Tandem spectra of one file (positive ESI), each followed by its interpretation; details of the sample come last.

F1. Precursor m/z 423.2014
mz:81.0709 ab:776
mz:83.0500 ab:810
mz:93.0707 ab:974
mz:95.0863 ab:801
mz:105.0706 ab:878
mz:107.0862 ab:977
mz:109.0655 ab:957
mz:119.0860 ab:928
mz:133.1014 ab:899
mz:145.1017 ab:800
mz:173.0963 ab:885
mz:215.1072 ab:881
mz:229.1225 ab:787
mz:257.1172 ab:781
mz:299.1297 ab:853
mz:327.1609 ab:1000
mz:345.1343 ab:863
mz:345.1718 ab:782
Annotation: C22H31O8+; most likely C22H30O8 as [M+H]+. No structure assigned. Estimated probability 0.93. It comes off at 453 s.
Assigned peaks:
  81.0709 C6H9+
  83.0500 C5H7O+
  93.0707 C7H9+
  95.0863 C7H11+
  105.0706 C8H9+
  107.0862 C8H11+
  109.0655 C7H9O+
  119.0860 C9H11+
  173.0963 C12H13O+
  215.1072 C14H15O2+
  229.1225 C15H17O2+
  327.1609 C20H23O4+
  345.1343 C19H21O6+
  345.1718 C20H25O5+

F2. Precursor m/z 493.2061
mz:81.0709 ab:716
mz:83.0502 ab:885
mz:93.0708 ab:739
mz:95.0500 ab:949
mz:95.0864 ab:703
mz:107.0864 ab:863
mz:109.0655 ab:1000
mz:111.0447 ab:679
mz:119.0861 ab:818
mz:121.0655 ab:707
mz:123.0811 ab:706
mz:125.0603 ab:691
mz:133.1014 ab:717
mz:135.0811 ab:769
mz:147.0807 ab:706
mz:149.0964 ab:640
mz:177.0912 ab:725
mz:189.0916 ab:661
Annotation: Ion formula C25H33O10+; adduct and structure open. Estimated probability 0.96. It comes off at 415 s.
Assigned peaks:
  81.0709 C6H9+
  83.0502 C5H7O+
  93.0708 C7H9+
  95.0500 C6H7O+
  95.0864 C7H11+
  107.0864 C8H11+
  109.0655 C7H9O+
  111.0447 C6H7O2+
  119.0861 C9H11+
  121.0655 C8H9O+
  125.0603 C7H9O2+
  147.0807 C10H11O+
  149.0964 C10H13O+
  177.0912 C11H13O2+
  189.0916 C12H13O2+

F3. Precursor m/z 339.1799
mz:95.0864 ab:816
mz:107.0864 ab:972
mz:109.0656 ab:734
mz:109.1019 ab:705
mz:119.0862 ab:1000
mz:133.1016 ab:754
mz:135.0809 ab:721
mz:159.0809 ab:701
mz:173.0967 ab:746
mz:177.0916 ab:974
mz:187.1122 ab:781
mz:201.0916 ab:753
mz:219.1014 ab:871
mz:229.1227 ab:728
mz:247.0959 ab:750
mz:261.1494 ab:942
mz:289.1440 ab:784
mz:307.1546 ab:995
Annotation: Ion formula C18H27O6+; adduct and structure open. Estimated probability 1.00. It comes off at 547 s.
Assigned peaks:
  95.0864 C7H11+
  107.0864 C8H11+
  109.0656 C7H9O+
  109.1019 C8H13+
  119.0862 C9H11+
  159.0809 C11H11O+
  173.0967 C12H13O+
  177.0916 C11H13O2+
  187.1122 C13H15O+
  229.1227 C15H17O2+
  261.1494 C16H21O3+
  289.1440 C17H21O4+
  307.1546 C17H23O5+

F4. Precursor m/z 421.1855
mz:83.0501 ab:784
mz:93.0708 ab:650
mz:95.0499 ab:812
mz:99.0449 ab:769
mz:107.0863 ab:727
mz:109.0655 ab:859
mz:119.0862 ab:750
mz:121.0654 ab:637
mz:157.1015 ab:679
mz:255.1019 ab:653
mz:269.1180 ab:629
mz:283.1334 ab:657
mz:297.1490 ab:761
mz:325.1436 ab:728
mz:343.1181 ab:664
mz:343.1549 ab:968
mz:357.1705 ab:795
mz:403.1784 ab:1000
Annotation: No confident match or formula. It comes off at 406 s.

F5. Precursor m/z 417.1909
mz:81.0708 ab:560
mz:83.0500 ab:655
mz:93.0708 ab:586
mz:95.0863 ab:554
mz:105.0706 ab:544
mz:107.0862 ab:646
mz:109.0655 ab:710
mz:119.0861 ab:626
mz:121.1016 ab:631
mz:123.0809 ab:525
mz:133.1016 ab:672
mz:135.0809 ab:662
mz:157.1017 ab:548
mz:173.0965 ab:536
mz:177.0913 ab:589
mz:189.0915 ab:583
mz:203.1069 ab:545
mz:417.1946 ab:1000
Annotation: C23H29O7+; most likely C23H28O7 as [M+H]+. No structure assigned. Estimated probability 0.81. It comes off at 479 s.
Assigned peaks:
  81.0708 C6H9+
  83.0500 C5H7O+
  93.0708 C7H9+
  95.0863 C7H11+
  105.0706 C8H9+
  107.0862 C8H11+
  109.0655 C7H9O+
  119.0861 C9H11+
  157.1017 C12H13+
  173.0965 C12H13O+
  177.0913 C11H13O2+
  189.0915 C12H13O2+
  203.1069 C13H15O2+
  417.1946 C23H29O7+ (precursor)

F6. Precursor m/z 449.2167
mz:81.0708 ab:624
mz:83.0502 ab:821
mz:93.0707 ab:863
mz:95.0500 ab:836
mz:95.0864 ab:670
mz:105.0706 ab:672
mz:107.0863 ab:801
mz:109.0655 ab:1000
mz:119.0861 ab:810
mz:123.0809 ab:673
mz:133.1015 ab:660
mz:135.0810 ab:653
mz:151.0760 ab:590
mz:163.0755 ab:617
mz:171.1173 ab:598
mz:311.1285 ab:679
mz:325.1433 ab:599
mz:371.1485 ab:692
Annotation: C24H33O8+; most likely C24H32O8 as [M+H]+. No structure assigned. Estimated probability 0.90. It comes off at 435 s.
Assigned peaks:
  81.0708 C6H9+
  83.0502 C5H7O+
  93.0707 C7H9+
  95.0500 C6H7O+
  95.0864 C7H11+
  105.0706 C8H9+
  107.0863 C8H11+
  109.0655 C7H9O+
  119.0861 C9H11+
  151.0760 C9H11O2+
  163.0755 C10H11O2+
  171.1173 C13H15+

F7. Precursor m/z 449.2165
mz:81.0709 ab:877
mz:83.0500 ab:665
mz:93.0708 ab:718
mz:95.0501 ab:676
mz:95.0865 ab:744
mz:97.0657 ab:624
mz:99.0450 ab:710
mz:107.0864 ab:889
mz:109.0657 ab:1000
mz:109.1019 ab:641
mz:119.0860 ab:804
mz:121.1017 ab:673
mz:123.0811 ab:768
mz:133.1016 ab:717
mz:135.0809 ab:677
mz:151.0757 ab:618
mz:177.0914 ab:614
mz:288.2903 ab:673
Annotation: C24H33O8+; most likely C24H32O8 as [M+H]+. No structure assigned. Estimated probability 0.93. It comes off at 522 s.
Assigned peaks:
  81.0709 C6H9+
  83.0500 C5H7O+
  93.0708 C7H9+
  95.0501 C6H7O+
  95.0865 C7H11+
  97.0657 C6H9O+
  99.0450 C5H7O2+
  107.0864 C8H11+
  109.0657 C7H9O+
  109.1019 C8H13+
  119.0860 C9H11+
  151.0757 C9H11O2+
  177.0914 C11H13O2+

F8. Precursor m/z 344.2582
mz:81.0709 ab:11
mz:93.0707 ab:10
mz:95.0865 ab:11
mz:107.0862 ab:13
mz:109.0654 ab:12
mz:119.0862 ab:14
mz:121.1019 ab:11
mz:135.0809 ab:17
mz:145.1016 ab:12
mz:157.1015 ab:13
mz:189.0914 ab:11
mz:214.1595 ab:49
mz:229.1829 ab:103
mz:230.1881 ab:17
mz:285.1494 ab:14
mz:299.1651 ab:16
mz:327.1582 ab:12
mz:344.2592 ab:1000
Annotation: Ion formula C22H34NO2+; adduct and structure open. Estimated probability 0.99. It comes off at 446 s.
Assigned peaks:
  81.0709 C6H9+
  93.0707 C7H9+
  95.0865 C7H11+
  107.0862 C8H11+
  109.0654 C7H9O+
  119.0862 C9H11+
  157.1015 C12H13+
  189.0914 C12H13O2+
  214.1595 C15H20N+
  229.1829 C16H23N+•
  344.2592 C22H34NO2+ (precursor)

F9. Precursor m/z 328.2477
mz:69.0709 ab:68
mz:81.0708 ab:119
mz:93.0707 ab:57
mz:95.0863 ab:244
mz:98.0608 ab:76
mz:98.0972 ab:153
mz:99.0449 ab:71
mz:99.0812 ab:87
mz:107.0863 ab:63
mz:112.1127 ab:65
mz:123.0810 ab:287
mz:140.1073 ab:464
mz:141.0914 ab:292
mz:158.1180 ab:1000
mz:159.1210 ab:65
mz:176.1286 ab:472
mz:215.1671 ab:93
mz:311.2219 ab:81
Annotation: Unassigned. It comes off at 457 s.

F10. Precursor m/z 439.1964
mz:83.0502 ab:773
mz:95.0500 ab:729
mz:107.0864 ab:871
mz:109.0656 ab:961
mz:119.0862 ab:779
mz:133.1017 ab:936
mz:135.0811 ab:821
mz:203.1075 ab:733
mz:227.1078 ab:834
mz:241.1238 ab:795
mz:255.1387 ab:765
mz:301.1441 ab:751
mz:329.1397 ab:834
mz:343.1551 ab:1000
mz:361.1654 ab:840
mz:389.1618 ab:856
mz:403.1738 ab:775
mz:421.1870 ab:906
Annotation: Ion formula C22H31O9+; adduct and structure open. Estimated probability 1.00. It comes off at 472 s.
Assigned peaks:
  83.0502 C5H7O+
  95.0500 C6H7O+
  107.0864 C8H11+
  109.0656 C7H9O+
  119.0862 C9H11+
  203.1075 C13H15O2+
  227.1078 C15H15O2+
  241.1238 C16H17O2+
  255.1387 C17H19O2+
  301.1441 C18H21O4+
  329.1397 C19H21O5+
  343.1551 C20H23O5+
  361.1654 C20H25O6+
  389.1618 C21H25O7+
  421.1870 C22H29O8+

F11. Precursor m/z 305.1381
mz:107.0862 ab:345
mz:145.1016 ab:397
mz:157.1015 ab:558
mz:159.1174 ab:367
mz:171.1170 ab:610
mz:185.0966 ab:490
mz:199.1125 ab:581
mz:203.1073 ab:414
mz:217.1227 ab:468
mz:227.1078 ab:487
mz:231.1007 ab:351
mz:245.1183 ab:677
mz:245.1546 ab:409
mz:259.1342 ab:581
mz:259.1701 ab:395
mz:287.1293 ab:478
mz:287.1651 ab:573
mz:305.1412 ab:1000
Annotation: Ion formula C17H21O5+; adduct and structure open. Estimated probability 1.00. It comes off at 433 s.
Assigned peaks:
  107.0862 C8H11+
  157.1015 C12H13+
  159.1174 C12H15+
  171.1170 C13H15+
  185.0966 C13H13O+
  199.1125 C14H15O+
  203.1073 C13H15O2+
  217.1227 C14H17O2+
  227.1078 C15H15O2+
  245.1183 C15H17O3+
  259.1342 C16H19O3+
  287.1293 C17H19O4+
  305.1412 C17H21O5+ (precursor)

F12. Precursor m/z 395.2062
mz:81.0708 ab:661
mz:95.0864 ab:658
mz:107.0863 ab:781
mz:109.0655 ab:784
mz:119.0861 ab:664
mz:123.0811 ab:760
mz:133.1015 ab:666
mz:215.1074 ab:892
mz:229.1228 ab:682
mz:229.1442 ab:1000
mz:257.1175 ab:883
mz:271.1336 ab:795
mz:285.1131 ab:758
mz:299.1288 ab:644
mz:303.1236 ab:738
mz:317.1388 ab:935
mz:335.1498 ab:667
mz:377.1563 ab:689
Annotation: Ion formula C21H31O7+; adduct and structure open. Estimated probability 0.98. It comes off at 479 s.
Assigned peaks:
  81.0708 C6H9+
  95.0864 C7H11+
  107.0863 C8H11+
  109.0655 C7H9O+
  119.0861 C9H11+
  215.1074 C14H15O2+
  229.1228 C15H17O2+
  229.1442 C12H21O4+
  299.1288 C18H19O4+
  317.1388 C18H21O5+
  335.1498 C18H23O6+

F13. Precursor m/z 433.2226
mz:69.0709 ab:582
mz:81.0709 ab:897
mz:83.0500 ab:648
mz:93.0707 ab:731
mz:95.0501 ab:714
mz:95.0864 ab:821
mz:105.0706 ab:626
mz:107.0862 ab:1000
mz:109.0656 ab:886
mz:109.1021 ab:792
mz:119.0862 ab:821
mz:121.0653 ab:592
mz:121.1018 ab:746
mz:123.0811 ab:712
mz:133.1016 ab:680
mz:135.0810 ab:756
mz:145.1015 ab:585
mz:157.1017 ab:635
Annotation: Ion formula C24H33O7+; adduct and structure open. Estimated probability 1.00. It comes off at 539 s.
Assigned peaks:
  69.0709 C5H9+
  81.0709 C6H9+
  83.0500 C5H7O+
  93.0707 C7H9+
  95.0501 C6H7O+
  95.0864 C7H11+
  105.0706 C8H9+
  107.0862 C8H11+
  109.0656 C7H9O+
  109.1021 C8H13+
  119.0862 C9H11+
  121.0653 C8H9O+
  157.1017 C12H13+

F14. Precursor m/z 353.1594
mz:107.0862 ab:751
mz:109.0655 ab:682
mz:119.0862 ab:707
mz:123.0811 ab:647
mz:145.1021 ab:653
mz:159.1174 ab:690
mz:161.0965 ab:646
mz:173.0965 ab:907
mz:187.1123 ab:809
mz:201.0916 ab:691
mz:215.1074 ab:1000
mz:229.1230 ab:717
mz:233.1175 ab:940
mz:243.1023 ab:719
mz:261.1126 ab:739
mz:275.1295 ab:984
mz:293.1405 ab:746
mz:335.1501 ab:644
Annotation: No confident match or formula. It comes off at 506 s.

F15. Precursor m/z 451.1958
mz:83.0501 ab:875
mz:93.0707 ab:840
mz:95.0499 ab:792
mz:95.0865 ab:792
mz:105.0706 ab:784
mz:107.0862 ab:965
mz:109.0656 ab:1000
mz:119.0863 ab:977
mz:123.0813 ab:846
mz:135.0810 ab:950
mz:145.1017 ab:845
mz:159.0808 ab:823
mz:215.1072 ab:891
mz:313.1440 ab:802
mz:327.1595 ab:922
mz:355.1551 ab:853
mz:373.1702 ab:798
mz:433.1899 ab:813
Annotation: Ion formula C23H31O9+; adduct and structure open. Estimated probability 1.00. It comes off at 415 s.
Assigned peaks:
  83.0501 C5H7O+
  93.0707 C7H9+
  95.0499 C6H7O+
  95.0865 C7H11+
  105.0706 C8H9+
  107.0862 C8H11+
  109.0656 C7H9O+
  119.0863 C9H11+
  159.0808 C11H11O+
  215.1072 C14H15O2+
  313.1440 C19H21O4+
  327.1595 C20H23O4+
  355.1551 C21H23O5+

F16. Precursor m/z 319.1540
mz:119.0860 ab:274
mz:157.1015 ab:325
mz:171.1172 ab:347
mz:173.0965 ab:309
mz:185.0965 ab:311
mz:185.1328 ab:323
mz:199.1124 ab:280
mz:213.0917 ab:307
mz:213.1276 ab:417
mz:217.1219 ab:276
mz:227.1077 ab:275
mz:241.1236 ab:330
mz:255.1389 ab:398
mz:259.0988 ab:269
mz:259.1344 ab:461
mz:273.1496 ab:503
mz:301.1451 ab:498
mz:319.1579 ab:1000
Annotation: Unknown. It comes off at 401 s.

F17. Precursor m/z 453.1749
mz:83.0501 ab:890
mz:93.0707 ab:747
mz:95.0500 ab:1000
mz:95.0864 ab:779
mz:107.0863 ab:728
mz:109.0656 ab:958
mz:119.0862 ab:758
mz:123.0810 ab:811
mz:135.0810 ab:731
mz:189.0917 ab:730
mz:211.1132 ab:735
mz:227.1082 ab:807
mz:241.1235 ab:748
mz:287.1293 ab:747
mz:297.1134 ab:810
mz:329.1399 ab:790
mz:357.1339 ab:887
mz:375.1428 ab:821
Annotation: C22H29O10+; most likely C22H28O10 as [M+H]+. No structure assigned. Estimated probability 0.94. It comes off at 403 s.
Assigned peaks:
  83.0501 C5H7O+
  93.0707 C7H9+
  95.0500 C6H7O+
  95.0864 C7H11+
  107.0863 C8H11+
  109.0656 C7H9O+
  119.0862 C9H11+
  189.0917 C12H13O2+
  211.1132 C15H15O+
  227.1082 C15H15O2+
  241.1235 C16H17O2+
  287.1293 C17H19O4+
  329.1399 C19H21O5+
  357.1339 C20H21O6+

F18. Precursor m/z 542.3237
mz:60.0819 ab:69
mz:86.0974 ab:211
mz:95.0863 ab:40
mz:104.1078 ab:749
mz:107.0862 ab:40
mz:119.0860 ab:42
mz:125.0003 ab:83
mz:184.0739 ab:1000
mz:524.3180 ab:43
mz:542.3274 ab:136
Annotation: Level 3: LPC 20:5 | C28H48NO7P | [M+H]+. The chain is known only by its carbons and double bonds. It comes off at 548 s.
Assigned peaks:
  60.0819 C3H10N+
  86.0974 C5H12N+
  95.0863 C7H11+
  104.1078 C5H14NO+
  107.0862 C8H11+
  119.0860 C9H11+
  125.0003 C2H6O4P+
  184.0739 C5H15NO4P+
  524.3180 C28H47NO6P+
  542.3274 C28H49NO7P+ (precursor)

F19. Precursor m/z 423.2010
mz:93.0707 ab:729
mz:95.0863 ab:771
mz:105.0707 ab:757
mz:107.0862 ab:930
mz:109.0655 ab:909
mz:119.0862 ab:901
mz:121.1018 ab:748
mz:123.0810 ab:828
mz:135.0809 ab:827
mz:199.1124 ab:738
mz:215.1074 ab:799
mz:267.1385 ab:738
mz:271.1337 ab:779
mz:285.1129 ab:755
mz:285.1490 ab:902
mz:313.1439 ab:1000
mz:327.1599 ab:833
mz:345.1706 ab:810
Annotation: C22H31O8+; most likely C22H30O8 as [M+H]+. No structure assigned. Estimated probability 0.87. It comes off at 514 s.
Assigned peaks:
  93.0707 C7H9+
  95.0863 C7H11+
  105.0707 C8H9+
  107.0862 C8H11+
  109.0655 C7H9O+
  119.0862 C9H11+
  199.1124 C14H15O+
  215.1074 C14H15O2+
  271.1337 C17H19O3+
  285.1490 C18H21O3+
  313.1439 C19H21O4+
  327.1599 C20H23O4+
  345.1706 C20H25O5+

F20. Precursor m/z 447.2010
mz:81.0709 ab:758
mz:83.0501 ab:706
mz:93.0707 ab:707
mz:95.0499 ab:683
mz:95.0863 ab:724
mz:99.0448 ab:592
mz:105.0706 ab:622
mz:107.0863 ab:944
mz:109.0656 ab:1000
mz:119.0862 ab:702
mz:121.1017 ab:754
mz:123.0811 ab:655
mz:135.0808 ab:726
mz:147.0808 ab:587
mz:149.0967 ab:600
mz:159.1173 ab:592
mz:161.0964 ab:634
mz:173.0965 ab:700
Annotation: Ion formula C24H31O8+; adduct and structure open. Estimated probability 1.00. It comes off at 510 s.
Assigned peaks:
  81.0709 C6H9+
  83.0501 C5H7O+
  93.0707 C7H9+
  95.0499 C6H7O+
  95.0863 C7H11+
  99.0448 C5H7O2+
  105.0706 C8H9+
  107.0863 C8H11+
  109.0656 C7H9O+
  119.0862 C9H11+
  147.0808 C10H11O+
  149.0967 C10H13O+
  159.1173 C12H15+
  161.0964 C11H13O+
  173.0965 C12H13O+

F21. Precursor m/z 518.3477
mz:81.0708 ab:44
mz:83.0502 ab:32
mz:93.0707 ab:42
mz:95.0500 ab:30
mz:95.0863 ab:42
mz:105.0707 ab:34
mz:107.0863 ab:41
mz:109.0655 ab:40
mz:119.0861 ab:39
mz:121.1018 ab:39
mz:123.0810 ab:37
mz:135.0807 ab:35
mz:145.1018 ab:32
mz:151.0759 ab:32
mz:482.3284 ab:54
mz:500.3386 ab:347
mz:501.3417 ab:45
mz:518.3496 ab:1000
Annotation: Ion formula C30H48NO6+; adduct and structure open. Estimated probability 0.97. It comes off at 503 s.
Assigned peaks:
  81.0708 C6H9+
  83.0502 C5H7O+
  93.0707 C7H9+
  95.0500 C6H7O+
  95.0863 C7H11+
  105.0707 C8H9+
  107.0863 C8H11+
  109.0655 C7H9O+
  119.0861 C9H11+
  151.0759 C9H11O2+
  482.3284 C30H44NO4+
  500.3386 C30H46NO5+
  518.3496 C30H48NO6+ (precursor)

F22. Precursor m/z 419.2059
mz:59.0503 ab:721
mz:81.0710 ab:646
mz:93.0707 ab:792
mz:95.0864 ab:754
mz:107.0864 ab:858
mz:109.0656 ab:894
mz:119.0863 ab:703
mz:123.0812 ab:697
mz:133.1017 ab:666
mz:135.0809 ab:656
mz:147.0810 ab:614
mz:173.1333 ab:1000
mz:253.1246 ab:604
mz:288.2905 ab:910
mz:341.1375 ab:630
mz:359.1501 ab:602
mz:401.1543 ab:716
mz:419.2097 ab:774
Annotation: Ion formula C23H31O7+; adduct and structure open. Estimated probability 0.98. It comes off at 438 s.
Assigned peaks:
  59.0503 C3H7O+
  81.0710 C6H9+
  93.0707 C7H9+
  95.0864 C7H11+
  107.0864 C8H11+
  109.0656 C7H9O+
  119.0863 C9H11+
  147.0810 C10H11O+
  173.1333 C13H17+
  359.1501 C20H23O6+
  419.2097 C23H31O7+ (precursor)

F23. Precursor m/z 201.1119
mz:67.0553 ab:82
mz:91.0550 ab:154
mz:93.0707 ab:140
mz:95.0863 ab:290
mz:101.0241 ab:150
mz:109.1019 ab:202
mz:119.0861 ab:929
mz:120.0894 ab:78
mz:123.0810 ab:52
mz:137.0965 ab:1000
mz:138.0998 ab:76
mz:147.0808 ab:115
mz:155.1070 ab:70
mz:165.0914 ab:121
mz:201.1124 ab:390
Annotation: Level 3: related to the [M+H]+ ion of Azelaic acid, O=C(O)CCCCCCCC(=O)O, with +C (+12.0000 Da). Formula C10H16O4, [M+H]+. The scaffold is a hypothesis. It comes off at 519 s.
Assigned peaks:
  67.0553 C5H7+
  91.0550 C7H7+
  93.0707 C7H9+
  95.0863 C7H11+
  109.1019 C8H13+
  119.0861 C9H11+
  137.0965 C9H13O+
  147.0808 C10H11O+
  155.1070 C9H15O2+
  165.0914 C10H13O2+
  201.1124 C10H17O4+ (precursor)

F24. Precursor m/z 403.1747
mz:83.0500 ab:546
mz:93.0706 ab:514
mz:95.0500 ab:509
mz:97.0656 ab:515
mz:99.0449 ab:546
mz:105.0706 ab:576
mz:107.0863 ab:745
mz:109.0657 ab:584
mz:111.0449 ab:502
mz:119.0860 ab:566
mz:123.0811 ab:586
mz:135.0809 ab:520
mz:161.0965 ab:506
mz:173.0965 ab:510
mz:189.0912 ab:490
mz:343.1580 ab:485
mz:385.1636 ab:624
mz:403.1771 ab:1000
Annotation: Ion formula C22H27O7+; adduct and structure open. Estimated probability 1.00. It comes off at 422 s.
Assigned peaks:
  83.0500 C5H7O+
  93.0706 C7H9+
  95.0500 C6H7O+
  97.0656 C6H9O+
  99.0449 C5H7O2+
  105.0706 C8H9+
  107.0863 C8H11+
  109.0657 C7H9O+
  111.0449 C6H7O2+
  119.0860 C9H11+
  161.0965 C11H13O+
  173.0965 C12H13O+
  189.0912 C12H13O2+
  403.1771 C22H27O7+ (precursor)
Ranked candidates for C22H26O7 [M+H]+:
  C=C(C)C1CCC2=CC(OC2=O)C(C(=C)C)C(=O)C(OC(C)=O)=C(C)C(=O)C1O: 0.08
  CC(=O)OC1C2(C(C)C)OC2C2OC23C2(C)CCC4=C(COC4=O)C2C2CC13O2: 0.04
  not listed: 0.88

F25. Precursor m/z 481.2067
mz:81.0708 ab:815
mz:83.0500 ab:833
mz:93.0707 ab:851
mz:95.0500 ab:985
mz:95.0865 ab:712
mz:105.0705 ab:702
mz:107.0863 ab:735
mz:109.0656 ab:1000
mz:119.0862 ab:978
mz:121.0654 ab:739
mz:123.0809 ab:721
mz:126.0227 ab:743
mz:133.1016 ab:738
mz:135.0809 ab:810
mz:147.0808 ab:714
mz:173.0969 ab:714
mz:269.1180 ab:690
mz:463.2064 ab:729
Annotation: C24H33O10+; most likely C24H32O10 as [M+H]+. No structure assigned. Estimated probability 0.98. It comes off at 399 s.
Assigned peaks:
  81.0708 C6H9+
  83.0500 C5H7O+
  93.0707 C7H9+
  95.0500 C6H7O+
  95.0865 C7H11+
  105.0705 C8H9+
  107.0863 C8H11+
  109.0656 C7H9O+
  119.0862 C9H11+
  121.0654 C8H9O+
  147.0808 C10H11O+
  173.0969 C12H13O+
  269.1180 C17H17O3+

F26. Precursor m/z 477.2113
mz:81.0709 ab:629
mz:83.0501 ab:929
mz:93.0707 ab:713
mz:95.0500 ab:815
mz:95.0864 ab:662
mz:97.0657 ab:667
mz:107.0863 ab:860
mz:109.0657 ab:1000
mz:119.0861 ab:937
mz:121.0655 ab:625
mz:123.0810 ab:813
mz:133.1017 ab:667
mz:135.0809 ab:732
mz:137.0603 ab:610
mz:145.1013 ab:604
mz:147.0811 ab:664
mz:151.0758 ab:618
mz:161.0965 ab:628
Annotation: Ion formula C25H33O9+; adduct and structure open. Estimated probability 0.91. It comes off at 414 s.
Assigned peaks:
  81.0709 C6H9+
  83.0501 C5H7O+
  93.0707 C7H9+
  95.0500 C6H7O+
  95.0864 C7H11+
  97.0657 C6H9O+
  107.0863 C8H11+
  109.0657 C7H9O+
  119.0861 C9H11+
  121.0655 C8H9O+
  137.0603 C8H9O2+
  147.0811 C10H11O+
  151.0758 C9H11O2+
  161.0965 C11H13O+

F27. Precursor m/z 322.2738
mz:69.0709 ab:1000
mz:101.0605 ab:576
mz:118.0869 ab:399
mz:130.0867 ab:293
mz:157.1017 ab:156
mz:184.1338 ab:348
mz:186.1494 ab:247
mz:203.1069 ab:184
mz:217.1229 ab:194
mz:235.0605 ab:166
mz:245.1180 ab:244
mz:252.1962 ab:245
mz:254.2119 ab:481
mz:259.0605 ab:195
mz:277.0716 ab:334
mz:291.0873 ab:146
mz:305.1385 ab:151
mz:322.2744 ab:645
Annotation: Ion formula C20H36NO2+; adduct and structure open. Estimated probability 0.99. It comes off at 466 s.
Assigned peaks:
  69.0709 C5H9+
  101.0605 C5H9O2+
  118.0869 C5H12NO2+
  130.0867 C6H12NO2+
  157.1017 C12H13+
  184.1338 C10H18NO2+
  186.1494 C10H20NO2+
  252.1962 C15H26NO2+
  254.2119 C15H28NO2+
  322.2744 C20H36NO2+ (precursor)

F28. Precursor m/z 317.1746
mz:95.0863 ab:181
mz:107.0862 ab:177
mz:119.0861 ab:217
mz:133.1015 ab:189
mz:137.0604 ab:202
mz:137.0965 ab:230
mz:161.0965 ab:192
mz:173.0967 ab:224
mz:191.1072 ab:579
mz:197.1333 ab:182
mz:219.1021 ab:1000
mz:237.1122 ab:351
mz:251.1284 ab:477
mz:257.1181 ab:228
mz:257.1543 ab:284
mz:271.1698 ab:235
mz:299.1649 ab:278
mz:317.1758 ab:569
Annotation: Ion formula C19H25O4+; adduct and structure open. Estimated probability 1.00. It comes off at 534 s.
Assigned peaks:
  95.0863 C7H11+
  107.0862 C8H11+
  119.0861 C9H11+
  137.0604 C8H9O2+
  137.0965 C9H13O+
  161.0965 C11H13O+
  173.0967 C12H13O+
  191.1072 C12H15O2+
  197.1333 C15H17+
  219.1021 C13H15O3+
  251.1284 C14H19O4+
  257.1181 C16H17O3+
  257.1543 C17H21O2+
  271.1698 C18H23O2+
  299.1649 C19H23O3+
  317.1758 C19H25O4+ (precursor)

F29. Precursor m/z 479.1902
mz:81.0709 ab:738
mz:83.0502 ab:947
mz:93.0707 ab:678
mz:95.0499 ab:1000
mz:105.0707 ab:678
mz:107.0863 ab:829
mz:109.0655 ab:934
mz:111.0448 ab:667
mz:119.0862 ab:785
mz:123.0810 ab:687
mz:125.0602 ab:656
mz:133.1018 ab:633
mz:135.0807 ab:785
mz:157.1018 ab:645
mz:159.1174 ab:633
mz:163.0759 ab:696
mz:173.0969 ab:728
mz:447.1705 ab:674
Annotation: C24H31O10+; most likely C24H30O10 as [M+H]+. No structure assigned. Estimated probability 0.91. It comes off at 400 s.
Assigned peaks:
  81.0709 C6H9+
  83.0502 C5H7O+
  93.0707 C7H9+
  95.0499 C6H7O+
  105.0707 C8H9+
  107.0863 C8H11+
  109.0655 C7H9O+
  111.0448 C6H7O2+
  119.0862 C9H11+
  125.0602 C7H9O2+
  157.1018 C12H13+
  159.1174 C12H15+
  163.0759 C10H11O2+
  173.0969 C12H13O+

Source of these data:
Source given for the study: environmental samples
Preparation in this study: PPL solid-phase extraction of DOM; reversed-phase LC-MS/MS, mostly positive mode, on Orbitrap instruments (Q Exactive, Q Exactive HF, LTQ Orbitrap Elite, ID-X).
Sample metadata: method: laboratory 12; extract: PPL solid-phase extraction; material: marine dissolved organic matter, PPL extract
Study: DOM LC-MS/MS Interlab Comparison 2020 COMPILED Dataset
